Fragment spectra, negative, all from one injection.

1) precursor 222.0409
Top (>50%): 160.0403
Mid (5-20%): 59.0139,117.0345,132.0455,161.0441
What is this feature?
C10H8NO5-; most likely C10H9NO5 as [M-H]-. No structure assigned. Confidence 0.97. CE 27.5.
Fragment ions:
- 160.0403: C9H6NO2-
- 132.0455: C8H6NO-
- 117.0345: C8H5O-
- 59.0139: C2H3O2-
Structure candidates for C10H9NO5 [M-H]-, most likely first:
- 2,3-dihydro-3,5-dihydroxy-2-oxo-3-indoleacetic acid, O=C(O)CC1(O)C(=O)Nc2ccc(O)cc21: 0.07
- Echinosporin, NC(=O)C1=CC2C3C=CC2(O)C(=O)OC3O1: 0.04
- something else: 0.89

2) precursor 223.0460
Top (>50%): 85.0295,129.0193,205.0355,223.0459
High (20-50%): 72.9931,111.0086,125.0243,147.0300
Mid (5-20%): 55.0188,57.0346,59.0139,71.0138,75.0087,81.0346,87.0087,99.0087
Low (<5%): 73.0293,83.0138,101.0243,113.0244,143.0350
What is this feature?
Level 3: related to the [M-H]- ion of Glucoheptonic acid, O=C(O)C(O)C(O)C(O)C(O)C(O)CO, with -H2 (-2.0157 Da). Ion C7H11O8-, neutral C7H12O8. Treat the relationship as a lead only. CE 27.5.
Fragment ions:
- 223.0459: precursor
- 205.0355: C7H9O7-
- 129.0193: C5H5O4-
- 113.0244: C5H5O3-
- 111.0086: C5H3O3-
- 101.0243: C4H5O3-
- 99.0087: C4H3O3-
- 87.0087: C3H3O3-
- 85.0295: C4H5O2-
- 83.0138: C4H3O2-
- 75.0087: C2H3O3-
- 73.0293: C3H5O2-
- 72.9931: C2HO3-
- 71.0138: C3H3O2-
- 59.0139: C2H3O2-
- 57.0346: C3H5O-
- 55.0188: C3H3O-

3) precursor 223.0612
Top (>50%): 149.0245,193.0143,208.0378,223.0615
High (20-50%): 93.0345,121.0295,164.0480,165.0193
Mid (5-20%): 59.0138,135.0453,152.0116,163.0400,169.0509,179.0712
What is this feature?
Neutral formula C11H12O5 ([M-H]-); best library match Sinapic acid, SMILES COc1cc(C=CC(=O)O)cc(OC)c1O. CE 27.5.
Fragment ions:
- 223.0615: precursor
- 208.0378: C10H8O5-•
- 193.0143: C9H5O5-
- 179.0712: C10H11O3-
- 169.0509: C8H9O4-
- 165.0193: C8H5O4-
- 164.0480: C9H8O3-•
- 163.0400: C9H7O3- coumarate
- 152.0116: C7H4O4-•
- 149.0245: C8H5O3-
- 135.0453: C8H7O2-
- 121.0295: C7H5O2-
- 93.0345: C6H5O-

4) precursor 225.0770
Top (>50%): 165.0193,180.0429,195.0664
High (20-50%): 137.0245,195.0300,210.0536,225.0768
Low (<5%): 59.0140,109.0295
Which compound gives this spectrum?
Composition C11H13O5-; not identified further. Likely class: Organooxygen compounds. Confidence 1.00. CE 27.5.
Fragment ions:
- 225.0768: precursor
- 210.0536: C10H10O5-•
- 195.0664: C10H11O4-
- 195.0300: C9H7O5-
- 180.0429: C9H8O4-•
- 165.0193: C8H5O4-
- 137.0245: C7H5O3-
- 59.0140: C2H3O2-

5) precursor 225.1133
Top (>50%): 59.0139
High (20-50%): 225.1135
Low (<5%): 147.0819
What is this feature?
C12H17O4-; most likely C12H18O4 as [M-H]-. No structure assigned. Confidence 0.99. CE 27.5.
Fragment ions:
- 225.1135: precursor
- 59.0139: C2H3O2-
Structure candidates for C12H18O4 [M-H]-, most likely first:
- 12-hydroxyjasmonic acid, O=C(O)CC1CCC(=O)C1CC=CCCO: 0.42
- 4'-hydroxyjasmonic acid, CC(O)C=CCC1C(=O)CCC1CC(=O)O: 0.06
- something else: 0.52

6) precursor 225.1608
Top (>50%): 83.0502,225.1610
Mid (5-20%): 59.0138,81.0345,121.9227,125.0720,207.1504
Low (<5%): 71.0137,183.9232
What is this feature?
C12H21N2O2-; most likely C12H22N2O2 as [M-H]-. No structure assigned. Confidence 0.97. CE 27.5.
Fragment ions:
- 225.1610: precursor
- 207.1504: C12H19N2O-
- 125.0720: C6H9N2O-
- 83.0502: C5H7O-
- 81.0345: C5H5O-
- 59.0138: C2H3O2-

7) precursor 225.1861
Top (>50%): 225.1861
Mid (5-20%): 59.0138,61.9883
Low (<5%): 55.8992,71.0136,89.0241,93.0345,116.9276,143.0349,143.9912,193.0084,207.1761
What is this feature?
Composition C14H25O2-; not identified further. Confidence 0.98. CE 27.5.
Fragment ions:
- 225.1861: precursor
- 93.0345: C6H5O-
- 71.0136: C3H3O2-
- 59.0138: C2H3O2-

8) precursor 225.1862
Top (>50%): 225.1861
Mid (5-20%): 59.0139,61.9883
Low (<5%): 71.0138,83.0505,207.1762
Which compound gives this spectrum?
Composition C14H25O2-; not identified further. Confidence 1.00. CE 27.5.
Fragment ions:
- 225.1861: precursor
- 83.0505: C5H7O-
- 71.0138: C3H3O2-
- 59.0139: C2H3O2-

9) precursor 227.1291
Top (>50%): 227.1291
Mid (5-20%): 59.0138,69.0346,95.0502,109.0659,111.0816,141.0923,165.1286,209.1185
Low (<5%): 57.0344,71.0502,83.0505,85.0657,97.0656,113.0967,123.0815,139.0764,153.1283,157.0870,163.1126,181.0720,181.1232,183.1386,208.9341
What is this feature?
Composition C12H19O4-; not identified further. Confidence 1.00. CE 27.5.
Fragment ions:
- 227.1291: precursor
- 209.1185: C12H17O3-
- 183.1386: C11H19O2-
- 181.1232: C11H17O2-
- 165.1286: C11H17O-
- 163.1126: C11H15O-
- 157.0870: C8H13O3-
- 153.1283: C10H17O-
- 141.0923: C8H13O2-
- 139.0764: C8H11O2-
- 123.0815: C8H11O-
- 113.0967: C7H13O-
- 111.0816: C7H11O-
- 109.0659: C7H9O-
- 95.0502: C6H7O-
- 85.0657: C5H9O-
- 83.0505: C5H7O-
- 71.0502: C4H7O-
- 69.0346: C4H5O-
- 59.0138: C2H3O2-
- 57.0344: C3H5O-

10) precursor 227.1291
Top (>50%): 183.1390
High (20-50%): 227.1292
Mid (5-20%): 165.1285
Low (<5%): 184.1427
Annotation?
Composition C12H19O4-; not identified further. Confidence 1.00. CE 27.5.
Fragment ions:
- 227.1292: precursor
- 183.1390: C11H19O2-
- 165.1285: C11H17O-

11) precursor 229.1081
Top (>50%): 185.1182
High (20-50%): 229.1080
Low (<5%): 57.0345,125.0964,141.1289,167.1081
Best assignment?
C11H17O5-; most likely C11H18O5 as [M-H]-. No structure assigned. Confidence 1.00. CE 27.5.
Fragment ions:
- 229.1080: precursor
- 185.1182: C10H17O3-
- 167.1081: C10H15O2-
- 141.1289: C9H17O-
- 125.0964: C8H13O-

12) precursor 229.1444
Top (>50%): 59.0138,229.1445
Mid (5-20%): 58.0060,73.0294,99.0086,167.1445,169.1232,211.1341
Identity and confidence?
Composition C12H21O4-; not identified further. Confidence 1.00. CE 27.5.
Fragment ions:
- 229.1445: precursor
- 211.1341: C12H19O3-
- 169.1232: C10H17O2-
- 167.1445: C11H19O-
- 99.0086: C4H3O3-
- 73.0294: C3H5O2-
- 59.0138: C2H3O2-

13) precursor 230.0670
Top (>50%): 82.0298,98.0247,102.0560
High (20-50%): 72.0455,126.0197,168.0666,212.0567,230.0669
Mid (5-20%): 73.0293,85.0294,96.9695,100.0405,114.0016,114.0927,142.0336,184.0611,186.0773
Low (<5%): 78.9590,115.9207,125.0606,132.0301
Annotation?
Composition C9H12NO6-; not identified further. Confidence 0.99. CE 27.5.
Fragment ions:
- 230.0669: precursor
- 212.0567: C9H10NO5-
- 186.0773: C8H12NO4-
- 184.0611: C8H10NO4-
- 168.0666: C8H10NO3-
- 132.0301: C4H6NO4-
- 126.0197: C5H4NO3-
- 125.0606: C7H9O2-
- 114.0927: C6H12NO-
- 102.0560: C4H8NO2-
- 100.0405: C4H6NO2-
- 98.0247: C4H4NO2-
- 85.0294: C4H5O2-
- 82.0298: C4H4NO-
- 73.0293: C3H5O2-
- 72.0455: C3H6NO-

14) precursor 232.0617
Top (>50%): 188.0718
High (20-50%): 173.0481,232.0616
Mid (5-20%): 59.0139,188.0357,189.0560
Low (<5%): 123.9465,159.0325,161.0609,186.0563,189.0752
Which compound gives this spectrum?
C12H10NO4-; most likely C12H11NO4 as [M-H]-. No structure assigned. Confidence 0.94. CE 27.5.
Fragment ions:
- 232.0616: precursor
- 189.0560: C11H9O3-
- 188.0718: C11H10NO2-
- 188.0357: C10H6NO3-
- 173.0481: C10H7NO2-•
- 59.0139: C2H3O2-

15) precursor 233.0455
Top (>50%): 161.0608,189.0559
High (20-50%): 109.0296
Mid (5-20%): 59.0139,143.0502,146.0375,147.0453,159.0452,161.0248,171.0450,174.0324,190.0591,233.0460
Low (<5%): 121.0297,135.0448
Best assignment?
C12H9O5-; most likely C12H10O5 as [M-H]-. No structure assigned. Confidence 0.99. CE 27.5.
Fragment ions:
- 233.0460: precursor
- 189.0559: C11H9O3-
- 171.0450: C11H7O2-
- 161.0608: C10H9O2-
- 161.0248: C9H5O3-
- 159.0452: C10H7O2-
- 147.0453: C9H7O2-
- 143.0502: C10H7O-
- 135.0448: C8H7O2-
- 121.0297: C7H5O2-
- 109.0296: C6H5O2-
- 59.0139: C2H3O2-

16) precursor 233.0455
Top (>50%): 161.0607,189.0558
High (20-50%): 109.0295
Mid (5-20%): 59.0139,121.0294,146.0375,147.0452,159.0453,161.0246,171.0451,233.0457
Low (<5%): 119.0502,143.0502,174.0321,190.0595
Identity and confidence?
C12H9O5-; most likely C12H10O5 as [M-H]-. No structure assigned. Confidence 0.99. CE 27.5.
Fragment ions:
- 233.0457: precursor
- 189.0558: C11H9O3-
- 171.0451: C11H7O2-
- 161.0607: C10H9O2-
- 161.0246: C9H5O3-
- 159.0453: C10H7O2-
- 147.0452: C9H7O2-
- 143.0502: C10H7O-
- 121.0294: C7H5O2-
- 109.0295: C6H5O2-
- 59.0139: C2H3O2-

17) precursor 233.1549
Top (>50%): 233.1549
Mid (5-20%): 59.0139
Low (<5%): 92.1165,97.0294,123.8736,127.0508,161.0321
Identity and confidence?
Composition C15H21O2-; not identified further. Confidence 0.99. CE 27.5.
Fragment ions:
- 233.1549: precursor
- 97.0294: C5H5O2-
- 59.0139: C2H3O2-

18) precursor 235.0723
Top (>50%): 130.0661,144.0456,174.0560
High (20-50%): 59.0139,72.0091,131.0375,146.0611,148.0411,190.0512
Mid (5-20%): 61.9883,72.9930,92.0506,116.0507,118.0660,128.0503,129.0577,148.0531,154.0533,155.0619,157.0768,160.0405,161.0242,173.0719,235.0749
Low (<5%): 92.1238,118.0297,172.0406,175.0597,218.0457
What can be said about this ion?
C11H11N2O4-; most likely C11H12N2O4 as [M-H]-. No structure assigned. Confidence 0.98. CE 27.5.
Fragment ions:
- 235.0749: precursor
- 190.0512: C10H8NO3-
- 174.0560: C10H8NO2-
- 173.0719: C10H9N2O-
- 161.0242: C9H5O3-
- 160.0405: C9H6NO2-
- 157.0768: C10H9N2-
- 155.0619: C10H7N2-
- 148.0411: C8H6NO2-
- 146.0611: C9H8NO-
- 144.0456: C9H6NO-
- 131.0375: C8H5NO-•
- 130.0661: C9H8N-
- 128.0503: C9H6N-
- 118.0660: C8H8N-
- 116.0507: C8H6N-
- 92.0506: C6H6N-
- 72.9930: C2HO3-
- 72.0091: C2H2NO2-
- 59.0139: C2H3O2-
Structure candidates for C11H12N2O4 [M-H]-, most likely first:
- Formylkynurenine, NC(CC(=O)c1ccccc1NC=O)C(=O)O: 0.04
- NC(CC12OOC1Nc1ccccc12)C(=O)O: 0.04
- 3-(3-hydroxy-2-oxo-2,3-dihydro-1H-indol-3-yl)-alanine, NC(CC1(O)C(=O)Nc2ccccc21)C(=O)O: 0.03
- something else: 0.89

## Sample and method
Species named by the depositors: Zea mays
Acquired on: Q Exactive
Data set: Reference metabolome of Zea mays, several tissues, redundant spectra removed
